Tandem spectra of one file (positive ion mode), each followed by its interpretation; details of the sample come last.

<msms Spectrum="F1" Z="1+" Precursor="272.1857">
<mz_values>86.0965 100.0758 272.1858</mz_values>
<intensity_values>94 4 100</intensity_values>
<ion>"C5H12N+" "C5H10NO+" "C14H26NO4+ (precursor)"</ion>
</msms>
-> Composition C14H26NO4+; not identified further. Retention time: 1.6 min.

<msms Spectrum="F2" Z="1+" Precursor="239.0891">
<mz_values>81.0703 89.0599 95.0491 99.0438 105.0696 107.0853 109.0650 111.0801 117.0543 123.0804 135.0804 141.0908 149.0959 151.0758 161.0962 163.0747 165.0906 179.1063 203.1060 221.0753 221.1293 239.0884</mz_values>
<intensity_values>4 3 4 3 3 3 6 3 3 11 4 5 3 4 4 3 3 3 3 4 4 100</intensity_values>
<ion>"C6H9+" "C4H9O2+" "C6H7O+" "C5H7O2+" "C8H9+" "C8H11+" "C7H9O+" "C7H11O+" "C5H9O3+" "" "" "C8H13O2+ (loss of C2H3NaO3)" "" "C9H11O2+ (loss of CH5NaO3)" "" "C10H11O2+ (loss of H5NaO3)" "C10H13O2+ (loss of H3NaO3)" "" "" "" "" "C10H16NaO5+ (precursor)"</ion>
</msms>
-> Composition C10H16NaO5+; not identified further. This ion alone may not settle the call. Retention time: 2.0 min.

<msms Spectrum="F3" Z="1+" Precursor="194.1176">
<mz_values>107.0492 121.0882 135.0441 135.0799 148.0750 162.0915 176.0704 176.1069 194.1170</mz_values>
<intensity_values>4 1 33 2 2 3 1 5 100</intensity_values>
<ion>"C7H7O+ (loss of C4H9NO)" "" "C8H7O2+ (loss of C3H9N)" "" "C9H10NO+ (loss of C2H6O)" "C10H12NO+ (loss of CH4O)" "" "C11H14NO+ (loss of H2O)" "C11H16NO2+ (precursor)"</ion>
</msms>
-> Composition C11H16NO2+; not identified further. Retention time: 1.9 min.

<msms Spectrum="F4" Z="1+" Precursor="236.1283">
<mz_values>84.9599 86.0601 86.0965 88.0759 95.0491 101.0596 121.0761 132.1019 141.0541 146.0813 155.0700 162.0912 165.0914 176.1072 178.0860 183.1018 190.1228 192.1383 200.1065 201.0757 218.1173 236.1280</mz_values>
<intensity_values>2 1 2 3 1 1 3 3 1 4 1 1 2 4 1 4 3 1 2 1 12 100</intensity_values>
<ion>"" "C4H8NO+" "C5H12N+" "C4H10NO+" "C6H7O+" "C5H9O2+" "" "C6H14NO2+" "C7H9O3+ (loss of C6H9N)" "C6H12NO3+ (loss of C7H6)" "C8H11O3+ (loss of C5H7N)" "C10H12NO+ (loss of C3H6O2)" "C10H13O2+ (loss of C3H5NO)" "C11H14NO+ (loss of C2H4O2)" "C10H12NO2+ (loss of C3H6O)" "C10H15O3+ (loss of C3H3N)" "C12H16NO+ (loss of CH2O2)" "C12H18NO+ (loss of CO2)" "C13H14NO+ (loss of 2 H2O)" "" "C13H16NO2+ (loss of H2O)" "C13H18NO3+ (precursor)"</ion>
</msms>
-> Composition C13H18NO3+; not identified further. Retention time: 1.7 min.

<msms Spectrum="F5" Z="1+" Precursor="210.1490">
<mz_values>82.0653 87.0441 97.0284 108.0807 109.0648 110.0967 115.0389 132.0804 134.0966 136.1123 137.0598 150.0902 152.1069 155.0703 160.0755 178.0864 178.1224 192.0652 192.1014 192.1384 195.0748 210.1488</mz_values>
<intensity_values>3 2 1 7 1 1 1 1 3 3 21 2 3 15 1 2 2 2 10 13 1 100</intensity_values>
<ion>"C5H8N+" "C4H7O2+" "C5H5O2+" "C7H10N+" "C7H9O+" "C7H12N+" "" "C9H10N+ (loss of C3H10O2)" "C9H12N+ (loss of C3H8O2)" "C9H14N+ (loss of C3H6O2)" "C8H9O2+ (loss of C4H11N)" "" "C9H14NO+ (loss of C3H6O)" "" "" "" "C11H16NO+ (loss of CH4O)" "" "" "C12H18NO+ (loss of H2O)" "" "C12H20NO2+ (precursor)"</ion>
</msms>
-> Composition C12H20NO2+; not identified further. Retention time: 1.9 min.

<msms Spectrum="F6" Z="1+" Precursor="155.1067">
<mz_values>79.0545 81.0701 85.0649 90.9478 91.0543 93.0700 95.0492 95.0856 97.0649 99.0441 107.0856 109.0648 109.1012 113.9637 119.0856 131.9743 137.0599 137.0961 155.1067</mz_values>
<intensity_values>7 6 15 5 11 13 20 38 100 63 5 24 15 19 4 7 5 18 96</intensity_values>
<ion>"C6H7+ (loss of C3H8O2)" "C6H9+ (loss of C3H6O2)" "C5H9O+ (loss of C4H6O)" "" "C7H7+ (loss of C2H8O2)" "C7H9+ (loss of C2H6O2)" "C6H7O+ (loss of C3H8O)" "C7H11+ (loss of C2H4O2)" "C6H9O+ (loss of C3H6O)" "C5H7O2+ (loss of C4H8)" "C8H11+ (loss of CH4O2)" "C7H9O+ (loss of C2H6O)" "C8H13+ (loss of CH2O2)" "" "C9H11+ (loss of 2 H2O)" "" "" "C9H13O+ (loss of H2O)" "C9H15O2+ (precursor)"</ion>
</msms>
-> Composition C9H15O2+; not identified further. Retention time: 1.9 min.

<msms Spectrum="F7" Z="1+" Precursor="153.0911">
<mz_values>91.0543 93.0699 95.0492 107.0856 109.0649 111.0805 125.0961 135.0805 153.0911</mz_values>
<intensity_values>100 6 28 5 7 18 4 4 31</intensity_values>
<ion>"C7H7+ (loss of C2H6O2)" "C7H9+ (loss of C2H4O2)" "C6H7O+ (loss of C3H6O)" "C8H11+ (loss of CH2O2)" "C7H9O+ (loss of C2H4O)" "C7H11O+ (loss of C2H2O)" "" "" "C9H13O2+ (precursor)"</ion>
</msms>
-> Composition C9H13O2+; not identified further. Retention time: 1.9 min.

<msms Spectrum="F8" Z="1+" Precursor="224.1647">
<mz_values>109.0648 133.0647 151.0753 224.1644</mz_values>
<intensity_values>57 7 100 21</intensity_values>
<ion>"C7H9O+" "" "C9H11O2+ (loss of C4H11N)" "C13H22NO2+ (precursor)"</ion>
</msms>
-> Composition C13H22NO2+; not identified further. Retention time: 1.7 min.

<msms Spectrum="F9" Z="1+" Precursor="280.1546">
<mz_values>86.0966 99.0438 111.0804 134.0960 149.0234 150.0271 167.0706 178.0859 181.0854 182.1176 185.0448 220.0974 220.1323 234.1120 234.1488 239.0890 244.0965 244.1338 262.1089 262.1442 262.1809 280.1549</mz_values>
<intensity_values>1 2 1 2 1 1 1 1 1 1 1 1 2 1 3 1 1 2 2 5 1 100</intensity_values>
<ion>"C5H12N+" "C5H7O2+" "C7H11O+" "C9H12N+" "C8H5O3+" "" "C9H11O3+" "C10H12NO2+" "C10H13O3+ (loss of C5H9NO)" "C10H16NO2+ (loss of C5H6O2)" "" "C12H14NO3+ (loss of C3H8O)" "C13H18NO2+ (loss of C2H4O2)" "C13H16NO3+ (loss of C2H6O)" "C14H20NO2+ (loss of CH2O2)" "" "" "C15H18NO2+ (loss of 2 H2O)" "" "C15H20NO3+ (loss of H2O)" "" "C15H22NO4+ (precursor)"</ion>
</msms>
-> Composition C15H22NO4+; not identified further. Retention time: 2.0 min.

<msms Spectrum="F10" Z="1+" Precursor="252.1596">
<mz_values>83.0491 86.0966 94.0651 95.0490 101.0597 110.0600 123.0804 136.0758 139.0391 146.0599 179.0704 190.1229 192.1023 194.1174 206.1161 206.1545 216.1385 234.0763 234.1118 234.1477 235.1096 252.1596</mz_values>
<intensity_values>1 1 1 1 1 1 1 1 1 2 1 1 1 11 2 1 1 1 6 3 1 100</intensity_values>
<ion>"C5H7O+" "C5H12N+" "C6H8N+" "C6H7O+" "C5H9O2+" "C6H8NO+" "" "C8H10NO+" "C7H7O3+" "" "C10H11O3+ (loss of C4H11N)" "C12H16NO+ (loss of C2H6O2)" "C11H14NO2+ (loss of C3H8O)" "C11H16NO2+ (loss of C3H6O)" "" "C13H20NO+ (loss of CH2O2)" "C14H18NO+ (loss of 2 H2O)" "" "" "" "" "C14H22NO3+ (precursor)"</ion>
</msms>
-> Composition C14H22NO3+; not identified further. Retention time: 1.7 min.
Candidates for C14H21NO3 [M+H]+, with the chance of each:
  8-(4-hydroxyanilino)octanoic acid, O=C(O)CCCCCCCNc1ccc(O)cc1, p=0.08
  COc1cc(CCNC(C)CC(C)=O)ccc1O, p=0.03
  none of these, p=0.89

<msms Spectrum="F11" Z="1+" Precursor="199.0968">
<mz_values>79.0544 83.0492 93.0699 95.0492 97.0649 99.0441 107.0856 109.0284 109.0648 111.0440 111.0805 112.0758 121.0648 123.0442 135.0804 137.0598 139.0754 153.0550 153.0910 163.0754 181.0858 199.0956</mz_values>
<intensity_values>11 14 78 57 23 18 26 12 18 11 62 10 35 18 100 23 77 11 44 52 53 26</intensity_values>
<ion>"C6H7+" "C5H7O+" "C7H9+" "C6H7O+" "C6H9O+" "C5H7O2+" "C8H11+ (loss of C2H4O4)" "C6H5O2+ (loss of C4H10O2)" "C7H9O+ (loss of C3H6O3)" "C6H7O2+ (loss of C4H8O2)" "C7H11O+ (loss of C3H4O3)" "" "" "C7H7O2+ (loss of C3H8O2)" "" "C8H9O2+ (loss of C2H6O2)" "C8H11O2+ (loss of C2H4O2)" "C8H9O3+ (loss of C2H6O)" "C9H13O2+ (loss of CH2O2)" "C10H11O2+ (loss of 2 H2O)" "C10H13O3+ (loss of H2O)" "C10H15O4+ (precursor)"</ion>
</msms>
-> C10H15O4+; most likely C10H14O4 as [M+H]+. No structure assigned. Retention time: 2.0 min.

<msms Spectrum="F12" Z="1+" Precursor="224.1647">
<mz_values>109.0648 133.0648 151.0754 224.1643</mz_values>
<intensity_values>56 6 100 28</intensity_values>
<ion>"C7H9O+" "" "C9H11O2+ (loss of C4H11N)" "C13H22NO2+ (precursor)"</ion>
</msms>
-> Composition C13H22NO2+; not identified further. Retention time: 1.9 min.

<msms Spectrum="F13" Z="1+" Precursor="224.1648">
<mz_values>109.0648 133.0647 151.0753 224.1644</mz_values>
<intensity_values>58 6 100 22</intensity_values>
<ion>"C7H9O+" "" "C9H11O2+ (loss of C4H11N)" "C13H22NO2+ (precursor)"</ion>
</msms>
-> Composition C13H22NO2+; not identified further. Retention time: 1.6 min.

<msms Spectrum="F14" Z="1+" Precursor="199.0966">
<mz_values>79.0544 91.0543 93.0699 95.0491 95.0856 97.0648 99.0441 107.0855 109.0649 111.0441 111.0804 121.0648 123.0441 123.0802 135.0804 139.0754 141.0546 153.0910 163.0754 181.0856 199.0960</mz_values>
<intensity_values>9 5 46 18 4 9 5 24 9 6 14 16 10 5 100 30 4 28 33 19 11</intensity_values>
<ion>"C6H7+" "C7H7+" "C7H9+" "C6H7O+" "C7H11+" "C6H9O+" "C5H7O2+" "C8H11+ (loss of C2H4O4)" "C7H9O+ (loss of C3H6O3)" "C6H7O2+ (loss of C4H8O2)" "C7H11O+ (loss of C3H4O3)" "" "C7H7O2+ (loss of C3H8O2)" "" "" "C8H11O2+ (loss of C2H4O2)" "C7H9O3+ (loss of C3H6O)" "C9H13O2+ (loss of CH2O2)" "C10H11O2+ (loss of 2 H2O)" "C10H13O3+ (loss of H2O)" "C10H15O4+ (precursor)"</ion>
</msms>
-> C10H15O4+; most likely C10H14O4 as [M+H]+. No structure assigned. Retention time: 1.8 min.

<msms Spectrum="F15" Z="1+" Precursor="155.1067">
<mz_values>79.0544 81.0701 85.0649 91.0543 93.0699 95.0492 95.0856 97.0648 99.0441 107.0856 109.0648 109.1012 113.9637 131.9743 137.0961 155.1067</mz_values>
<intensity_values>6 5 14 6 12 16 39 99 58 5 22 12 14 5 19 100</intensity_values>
<ion>"C6H7+ (loss of C3H8O2)" "C6H9+ (loss of C3H6O2)" "C5H9O+ (loss of C4H6O)" "C7H7+ (loss of C2H8O2)" "C7H9+ (loss of C2H6O2)" "C6H7O+ (loss of C3H8O)" "C7H11+ (loss of C2H4O2)" "C6H9O+ (loss of C3H6O)" "C5H7O2+ (loss of C4H8)" "C8H11+ (loss of CH4O2)" "C7H9O+ (loss of C2H6O)" "C8H13+ (loss of CH2O2)" "" "" "C9H13O+ (loss of H2O)" "C9H15O2+ (precursor)"</ion>
</msms>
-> Composition C9H15O2+; not identified further. Retention time: 2.0 min.

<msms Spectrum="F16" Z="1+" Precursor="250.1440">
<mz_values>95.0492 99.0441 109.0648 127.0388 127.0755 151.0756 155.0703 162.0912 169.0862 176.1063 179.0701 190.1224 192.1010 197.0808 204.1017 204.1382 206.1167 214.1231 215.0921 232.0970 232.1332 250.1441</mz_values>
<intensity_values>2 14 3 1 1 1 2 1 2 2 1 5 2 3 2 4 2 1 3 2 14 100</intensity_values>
<ion>"C6H7O+" "C5H7O2+" "C7H9O+" "C6H7O3+" "C7H11O2+" "C9H11O2+ (loss of C5H9NO)" "C8H11O3+ (loss of C6H9N)" "C10H12NO+ (loss of C4H8O2)" "C9H13O3+ (loss of C5H7N)" "C11H14NO+ (loss of C3H6O2)" "C10H11O3+ (loss of C4H9N)" "C12H16NO+ (loss of C2H4O2)" "C11H14NO2+ (loss of C3H6O)" "" "C12H14NO2+ (loss of C2H6O)" "C13H18NO+ (loss of CH2O2)" "C12H16NO2+ (loss of C2H4O)" "C14H16NO+ (loss of 2 H2O)" "" "" "C14H18NO2+ (loss of H2O)" "C14H20NO3+ (precursor)"</ion>
</msms>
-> Composition C14H20NO3+; not identified further. Retention time: 1.9 min.

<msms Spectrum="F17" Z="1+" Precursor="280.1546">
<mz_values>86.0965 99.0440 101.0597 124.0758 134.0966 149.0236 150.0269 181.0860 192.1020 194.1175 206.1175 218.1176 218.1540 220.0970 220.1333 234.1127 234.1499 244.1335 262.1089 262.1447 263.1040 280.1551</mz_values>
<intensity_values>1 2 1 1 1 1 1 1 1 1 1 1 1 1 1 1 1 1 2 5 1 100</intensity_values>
<ion>"C5H12N+" "C5H7O2+" "C5H9O2+" "C7H10NO+" "C9H12N+" "C8H5O3+" "" "C10H13O3+ (loss of C5H9NO)" "C11H14NO2+ (loss of C4H8O2)" "C11H16NO2+ (loss of C4H6O2)" "C12H16NO2+ (loss of C3H6O2)" "C13H16NO2+ (loss of C2H6O2)" "C14H20NO+ (loss of CH2O3)" "C12H14NO3+ (loss of C3H8O)" "C13H18NO2+ (loss of C2H4O2)" "C13H16NO3+ (loss of C2H6O)" "C14H20NO2+ (loss of CH2O2)" "C15H18NO2+ (loss of 2 H2O)" "" "C15H20NO3+ (loss of H2O)" "" "C15H22NO4+ (precursor)"</ion>
</msms>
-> Composition C15H22NO4+; not identified further. Retention time: 1.8 min.

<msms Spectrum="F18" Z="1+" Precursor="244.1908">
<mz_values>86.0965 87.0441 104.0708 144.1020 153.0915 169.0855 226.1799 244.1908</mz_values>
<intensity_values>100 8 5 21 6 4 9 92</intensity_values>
<ion>"C5H12N+" "C4H7O2+" "C4H10NO2+" "C7H14NO2+" "" "" "C13H24NO2+ (loss of H2O)" "C13H26NO3+ (precursor)"</ion>
</msms>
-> Composition C13H26NO3+; not identified further. Retention time: 1.6 min.

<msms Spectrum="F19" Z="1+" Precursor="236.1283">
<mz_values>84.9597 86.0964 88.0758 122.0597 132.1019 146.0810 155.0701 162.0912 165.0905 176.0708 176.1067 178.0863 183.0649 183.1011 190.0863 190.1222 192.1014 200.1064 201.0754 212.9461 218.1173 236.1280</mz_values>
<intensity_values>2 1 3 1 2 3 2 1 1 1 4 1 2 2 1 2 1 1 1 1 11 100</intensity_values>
<ion>"" "C5H12N+" "C4H10NO+" "C7H8NO+" "C6H14NO2+" "C6H12NO3+ (loss of C7H6)" "C8H11O3+ (loss of C5H7N)" "C10H12NO+ (loss of C3H6O2)" "C10H13O2+ (loss of C3H5NO)" "C10H10NO2+ (loss of C3H8O)" "C11H14NO+ (loss of C2H4O2)" "C10H12NO2+ (loss of C3H6O)" "" "C10H15O3+ (loss of C3H3N)" "C11H12NO2+ (loss of C2H6O)" "C12H16NO+ (loss of CH2O2)" "C11H14NO2+ (loss of C2H4O)" "C13H14NO+ (loss of 2 H2O)" "" "" "C13H16NO2+ (loss of H2O)" "C13H18NO3+ (precursor)"</ion>
</msms>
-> Composition C13H18NO3+; not identified further. Retention time: 1.6 min.
Candidates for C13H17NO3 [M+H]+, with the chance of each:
  O=C1C=C2CC(O)C3CC2(O1)C1CCCCN31, p=0.04
  O=C1C=C2C3CCCC2(O1)C1CCCCN1O3, p=0.04
  Virosine B, O=C1C=C2CC3C(O)CC2(O1)C1CCCCN31, p=0.04
  none of these, p=0.88

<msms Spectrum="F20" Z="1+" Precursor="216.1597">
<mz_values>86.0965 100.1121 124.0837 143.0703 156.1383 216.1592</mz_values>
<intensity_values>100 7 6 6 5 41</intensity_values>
<ion>"C5H12N+" "C6H14N+" "" "C7H11O3+ (loss of C4H11N)" "C9H18NO+ (loss of C2H4O2)" "C11H22NO3+ (precursor)"</ion>
</msms>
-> C11H22NO3+; most likely C11H21NO3 as [M+H]+. No structure assigned. Retention time: 1.6 min.

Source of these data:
Source given for the study: environmental samples
Acquired on: Q Exactive
Preparation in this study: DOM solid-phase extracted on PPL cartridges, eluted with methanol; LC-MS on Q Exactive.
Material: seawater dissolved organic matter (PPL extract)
Extract: PPL solid-phase extraction, methanol
Setting: water depth 900 m
Study: DOM - Patagonia Fjord
